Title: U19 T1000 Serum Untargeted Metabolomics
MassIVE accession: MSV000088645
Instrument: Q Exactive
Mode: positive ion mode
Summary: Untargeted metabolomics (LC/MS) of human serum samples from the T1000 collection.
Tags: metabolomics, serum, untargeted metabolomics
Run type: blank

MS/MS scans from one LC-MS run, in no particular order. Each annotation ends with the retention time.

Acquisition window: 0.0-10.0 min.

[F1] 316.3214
57.071,4 C4H9+|70.066,4|71.086,4 C5H11+
88.076,24|90.977,7|106.086,32
111.077,3|126.117,3|133.843,3
147.915,3|151.161,3|183.152,4
255.232,6|275.211,5|316.321,100 C19H42NO2+ (precursor)
Ion formula C19H42NO2+; adduct and structure open. (p = 1.00). Eluted at 293 s.

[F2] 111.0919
54.035,2 C3H4N+|56.050,2 C3H6N+|58.066,4 C3H8N+
59.061,1|68.050,8 C4H6N+|69.045,14 C3H5N2+
70.065,34 C4H8N+|71.061,16 C3H7N2+|83.061,6 C4H7N2+
85.076,7 C4H9N2+|87.004,1|88.004,19
89.002,8|93.045,2|94.065,3 C6H8N+
95.060,10 C5H7N2+|96.056,1|96.068,1
96.081,2|97.010,7|98.007,4
111.092,100 C6H11N2+ (precursor)
Ion formula C6H11N2+; adduct and structure open. (p = 1.00). Eluted at 437 s.

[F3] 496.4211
57.070,2|71.086,2|87.044,2
89.060,100|90.063,4|90.977,1
133.086,57|134.090,3|177.113,13
195.123,4|221.139,1|239.149,3
283.175,39 C12H27O7+|284.178,5
Ion C26H58NO7+, likely [M+NH4]+ of C26H54O7; structure open. Class: Organooxygen compounds. (p = 0.92). Eluted at 394 s.
Chance of each structure for C26H54O7 [M+NH4]+: 3,6,9,12,15,18-Hexaoxadotriacontan-1-ol, CCCCCCCCCCCCCCOCCOCCOCCOCCOCCOCCO, p=0.30; CCCCCCCCCCCCC(C)OCCOCCOCCOCCOCCOCCO (in silico), p=0.07; other, p=0.63

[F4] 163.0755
56.925,3|83.031,3|89.060,3
91.892,5|100.024,12|105.034,100 C7H5O+
106.037,6|163.075,29 C10H11O2+ (precursor)
Ion formula C10H11O2+; adduct and structure open. (p = 1.00). Eluted at 337 s.
Chance of each structure for C10H10O2 [M+H]+: Benzoylacetone, CC(=O)CC(=O)c1ccccc1, p=0.41; Allyl benzoate, C=CCOC(=O)c1ccccc1, p=0.10; other, p=0.49

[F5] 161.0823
54.034,12 C3H4N+|68.050,8 C4H6N+|72.081,5
79.029,14 C4H3N2+|80.037,17 C4H4N2+•|81.045,17 C4H5N2+
82.053,19|93.045,15 C5H5N2+|95.061,5 C5H7N2+
97.076,4|120.056,59 C6H6N3+|121.064,100 C6H7N3+•
122.067,5|122.072,33 C6H8N3+|123.079,18
133.064,4|134.072,11 C7H8N3+|136.087,8
138.067,8|139.074,4|140.082,5
161.082,59 C8H9N4+ (precursor)
Ion formula C8H9N4+; adduct and structure open. (p = 1.00). Eluted at 450 s.

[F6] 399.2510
55.055,35 C4H7+|57.070,72 C4H9+ (piece *CCCC)|58.074,3
59.050,6 C3H7O+|64.978,2|80.948,3
83.086,34 C6H11+|89.060,3|90.977,3
98.984,13 H4O4P+|101.096,33 C6H13O+ (piece *CCOCCCC)|102.100,2
116.060,2|125.000,6 C2H6O4P+|128.954,5
143.011,15 C2H8O5P+|199.073,100 C6H16O5P+|200.077,7
243.099,2|299.162,34 C12H28O6P+ (piece *OP(=O)(OCCOCCCC)OCCOCCCC)|300.166,6
357.149,2
Best structure, with high confidence: Tri(butoxyethyl)phosphate, CCCCOCCOP(=O)(OCCOCCCC)OCCOCCCC (C18H39O7P, [M+H]+). Class: Organic phosphoric acids and derivatives. (p = 0.96). Eluted at 336 s.
Chance of each structure for C18H39O7P [M+H]+: Tri(butoxyethyl)phosphate, CCCCOCCOP(=O)(OCCOCCCC)OCCOCCCC, p=0.96; other, p=0.04

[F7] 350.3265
57.070,6 C4H9+|60.052,3|71.086,4 C5H11+
85.101,5 C6H13+|89.060,87|90.977,16
105.949,3|108.872,3|109.101,6 C8H13+
116.838,3|119.869,3|133.086,13
151.097,100 C6H15O4+|152.100,5|152.808,4
174.956,4
Ion C19H44NO4+, likely [M+NH4]+ of C19H40O4; structure open. Class: Organooxygen compounds. (p = 0.94). Eluted at 378 s.
Chance of each structure for C19H40O4 [M+NH4]+: 2-[2-(2-tridecoxyethoxy)ethoxy]ethanol, CCCCCCCCCCCCCOCCOCCOCCO, p=0.50; 2-[2-(2-tridecan-2-yloxyethoxy)ethoxy]ethanol, CCCCCCCCCCCC(C)OCCOCCOCCO, p=0.09; other, p=0.41

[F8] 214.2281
70.065,24 C4H8N+|72.081,41 C4H10N+|74.097,7 C4H12N+
79.054,7 C6H7+|91.892,7|98.097,27 C6H12N+
98.970,7|100.112,100 C6H14N+|101.116,13
104.085,7|126.128,13 C8H16N+|131.930,22
132.056,8|133.930,18|141.139,8 C8H17N2+
142.142,8|143.155,12 C8H19N2+|149.941,29
151.941,28|169.170,42 C10H21N2+|174.090,14
214.228,32 C12H28N3+ (precursor)
Ion C12H28N3+, likely [M+H]+ of C12H27N3; structure open. (p = 0.91). Eluted at 424 s.

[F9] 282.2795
55.055,13 C4H7+|57.070,15 C4H9+|60.045,31 C2H6NO+
69.070,31 C5H9+|71.086,14 C5H11+|80.948,7
81.070,9 C6H9+|83.086,35 C6H11+|85.101,7 C6H13+
86.096,7 C5H12N+|91.892,10|95.086,7 C7H11+
97.101,20 C7H13+|111.117,15 C8H15+|112.847,6
125.133,7 C9H17+|166.986,6|224.020,36
226.930,7|240.268,37 C16H34N+|274.133,7
282.279,100 C18H36NO+ (precursor)
Ion formula C18H36NO+; adduct and structure open. (p = 1.00). Eluted at 298 s.
Chance of each structure: N-[(E)-hexadec-2-enyl]acetamide, CCCCCCCCCCCCCC=CCNC(C)=O as [M+H]+, p=0.39; N-[(2S,3R)-3-hydroxyhexadecan-2-yl]acetamide, CCCCCCCCCCCCCC(O)C(C)NC(C)=O as [M+H-H2O]+, p=0.07; other, p=0.54

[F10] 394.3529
57.070,5 C4H9+|71.086,4|74.086,2
80.948,4|89.060,100|90.063,3
90.977,5|91.891,3|107.071,7 C4H11O3+
133.086,55|151.097,9 C6H15O4+|157.093,2
177.113,7|195.123,86 C8H19O5+|196.127,9
268.978,2|306.286,2|341.234,3
355.214,3|394.347,4
Ion C21H48NO5+, likely [M+NH4]+ of C21H44O5; structure open. Class: Organooxygen compounds. (p = 0.98). Eluted at 377 s.
Chance of each structure for C21H44O5 [M+NH4]+: 2-[2-[2-(2-tridecoxyethoxy)ethoxy]ethoxy]ethanol, CCCCCCCCCCCCCOCCOCCOCCOCCO, p=0.13; 2-[2-[2-(2-tridecan-7-yloxyethoxy)ethoxy]ethoxy]ethanol, CCCCCCC(CCCCCC)OCCOCCOCCOCCO, p=0.06; CCCCCCCCCCCC(C)OCCOCCOCCOCCO (in silico), p=0.04; other, p=0.77

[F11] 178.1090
58.066,4|59.061,3|68.050,4
95.061,22 C5H7N2+|96.056,7 C4H6N3+|97.040,3
97.076,7 C5H9N2+|109.076,5 C6H9N2+|110.072,10 C5H8N3+
111.092,5 C6H11N2+|119.049,7|120.056,5 C6H6N3+
136.087,25 C7H10N3+|137.083,100 C6H9N4+|138.067,5
138.086,4|138.103,7 C7H12N3+|139.098,7 C6H11N4+
151.098,4|161.082,13 C8H9N4+|162.103,4
178.109,15 C8H12N5+ (precursor)
Ion formula C8H12N5+; adduct and structure open. (p = 1.00). Eluted at 432 s.

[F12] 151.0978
68.050,15 C4H6N+|70.066,17 C4H8N+|83.061,16 C4H7N2+
85.076,10 C4H9N2+|88.004,26|93.045,9 C5H5N2+
95.061,10 C5H7N2+|97.010,9|97.076,12 C5H9N2+
109.076,32 C6H9N2+|110.072,67 C5H8N3+|111.021,11
111.079,97|111.092,30 C6H11N2+|112.087,46 C5H10N3+
115.964,8|122.072,12 C6H8N3+|124.087,26 C6H10N3+
134.072,10 C7H8N3+|135.092,8|136.087,11
151.098,100 C7H11N4+ (precursor)
Ion formula C7H11N4+; adduct and structure open. (p = 0.99). Eluted at 423 s.

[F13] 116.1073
55.055,12 C4H7+|56.050,15 C3H6N+|58.066,12 C3H8N+
59.061,7|60.045,4 C2H6NO+|70.066,17 C4H8N+
71.061,8|71.086,6 C5H11+|72.081,72 C4H10N+
73.076,32|74.097,37 C4H12N+|75.011,4
75.056,13|76.040,4|81.070,12 C6H9+
88.022,4|97.076,4|98.097,100 C6H12N+
99.100,6|100.040,4|100.112,90
116.107,45 C6H14NO+ (precursor)
Ion formula C6H14NO+; adduct and structure open. (p = 1.00). Eluted at 448 s.

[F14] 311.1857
57.070,9 C4H9+|90.977,6|107.967,5
119.013,3|127.050,3|153.055,10 C8H9O3+
174.901,4|209.118,100 C12H17O3+|210.121,16
237.040,3|237.112,87 C13H17O4+|238.116,13
248.901,7|255.122,19 C13H19O5+|293.175,6 C17H25O4+
311.184,6 C17H27O5+ (precursor)
Tentative composition C17H27O5+. (p = 0.83). Eluted at 273 s.

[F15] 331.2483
67.055,15 C5H7+|69.070,21 C5H9+|80.948,19
81.070,24 C6H9+|85.101,35 C6H13+|93.070,17 C7H9+
95.086,37 C7H11+|97.101,14 C7H13+|107.086,14 C8H11+
113.096,40 C7H13O+|119.086,15 C9H11+|121.101,39 C9H13+
128.954,30|139.112,32 C9H15O+|147.117,31 C11H15+
165.128,16 C11H17O+|167.107,15 C10H15O2+|185.118,22
203.128,18 C10H19O4+|277.216,61 C18H29O2+|295.227,100 C18H31O3+
296.231,23
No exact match. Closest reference: FA 18:1;O2 ([M+H]+ 315.2530), shifted by +15.9949 (+O). Likely C18H34O5, observed as [M+H]+. The formula is firmer than the structure. Eluted at 266 s.

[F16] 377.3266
57.034,1|57.070,2|86.978,1
87.044,2|89.060,100|90.063,5
90.977,11|107.070,7 C4H11O3+|133.086,51
134.089,2|147.117,2|151.097,31 C6H15O4+
158.964,2|177.112,4|180.892,1
184.890,2|195.123,50 C8H19O5+|196.127,6
210.923,2
Ion C21H45O5+, likely [M+H]+ of C21H44O5; structure open. Class: Organooxygen compounds. (p = 0.99). Eluted at 379 s.
Chance of each structure for C21H44O5 [M+H]+: 2-[2-[2-(2-tridecoxyethoxy)ethoxy]ethoxy]ethanol, CCCCCCCCCCCCCOCCOCCOCCOCCO, p=0.46; 2-[2-[2-[2-(11-methyldodecoxy)ethoxy]ethoxy]ethoxy]ethanol, CC(C)CCCCCCCCCCOCCOCCOCCOCCO, p=0.03; other, p=0.51

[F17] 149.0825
66.034,4|67.029,100 C3H3N2+|68.033,4
68.050,3|81.045,2|82.053,4
82.065,1|83.061,1|95.061,1
107.061,9 C6H7N2+|108.056,7 C5H6N3+|108.068,14 C6H8N2+•
109.064,5|109.076,8 C6H9N2+|110.072,3
110.084,3|111.079,3|122.072,10 C6H8N3+
124.087,2|134.072,2|140.082,4
149.082,20 C7H9N4+ (precursor)
Ion formula C7H9N4+; adduct and structure open. (p = 1.00). Eluted at 446 s.

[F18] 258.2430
57.070,8 C4H9+|61.038,6|62.060,12 C2H8NO+
71.086,13 C5H11+|72.045,8 C3H6NO+|74.994,7
80.948,16|101.072,6|197.133,7
203.160,8|212.238,13 C14H30N+|230.248,84 C14H32NO+
231.252,11|240.232,37 C15H30NO+|258.243,100 C15H32NO2+ (precursor)
Ion C15H32NO2+, likely [M+H]+ of C15H31NO2; structure open. (p = 0.84). Eluted at 325 s.

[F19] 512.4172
87.044,3|89.060,100 C4H9O2+|90.063,5
133.086,69 C6H13O3+|134.090,4|177.112,12 C8H17O4+
178.116,1|221.139,2|239.149,3
283.175,3|327.201,27 C14H31O8+|328.205,5
Ion C26H58NO8+, likely [M+NH4]+ of C26H54O8; structure open. Class: Organooxygen compounds. (p = 0.96). Eluted at 356 s.
Chance of each structure for C26H54O8 [M+NH4]+: Dodecylheptaglycol, CCCCCCCCCCCCOCCOCCOCCOCCOCCOCCOCCO, p=0.30; CCCCCCCCCCC(C)OCCOCCOCCOCCOCCOCCOCCO (in silico), p=0.05; other, p=0.65

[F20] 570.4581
87.044,4 C4H7O2+|89.060,100 C4H9O2+|90.063,4
107.070,1|131.071,1|133.086,54 C6H13O3+
134.090,4|177.112,13 C8H17O4+|221.139,2
283.175,2|327.201,1|371.228,11 C16H35O9+
372.231,2
Ion C29H64NO9+, likely [M+NH4]+ of C29H60O9; structure open. Class: Organooxygen compounds. (p = 0.96). Eluted at 372 s.
Chance of each structure for C29H60O9 [M+NH4]+: CCCCCCCCCCCC(C)OCCOCCOCCOCCOCCOCCOCCOCCO, p=0.26; CCCCCCCCCCCCCOCCOCCOCCOCCOCCOCCOCCOCCO, p=0.14; CCCCCCCCCCC(CC)OCCOCCOCCOCCOCCOCCOCCOCCO (in silico), p=0.04; CCCCCCC(CCCCCC)OCCOCCOCCOCCOCCOCCOCCOCCO (in silico), p=0.03; other, p=0.53

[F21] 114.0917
55.055,10 C4H7+|56.050,4 C3H6N+|58.066,15 C3H8N+
62.024,2|69.045,4|70.066,18 C4H8N+
71.029,20|72.028,5|72.081,100 C4H10N+
72.937,3|73.076,2|74.097,16
79.055,2|80.035,6|85.076,5
86.060,5 C4H8NO+|86.084,2|96.081,18 C6H10N+
97.084,2|98.096,6|101.091,1
114.092,43 C6H12NO+ (precursor)
Ion formula C6H12NO+; adduct and structure open. (p = 1.00). Eluted at 304 s.

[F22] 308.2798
57.070,34 C4H9+|71.086,29 C5H11+|80.948,9
83.086,9 C6H11+|85.101,26 C6H13+|89.060,100
90.977,39|107.071,7 C4H11O3+|133.086,14
143.098,7|145.111,6|151.097,97 C6H15O4+
177.050,6|264.179,8
Ion C16H38NO4+, likely [M+NH4]+ of C16H34O4; structure open. Class: Organooxygen compounds. (p = 0.97). Eluted at 323 s.
Chance of each structure for C16H34O4 [M+NH4]+: 2-[2-(2-decoxyethoxy)ethoxy]ethanol, CCCCCCCCCCOCCOCCOCCO, p=0.49; 2-[2-[2-(8-methylnonoxy)ethoxy]ethoxy]ethanol, CC(C)CCCCCCCOCCOCCOCCO, p=0.14; 2-[2-[2-(3-methylnonoxy)ethoxy]ethoxy]ethanol, CCCCCCC(C)CCOCCOCCOCCO, p=0.06; 2-[2-[2-(7-methylnonoxy)ethoxy]ethoxy]ethanol, CCC(C)CCCCCCOCCOCCOCCO, p=0.04; other, p=0.27
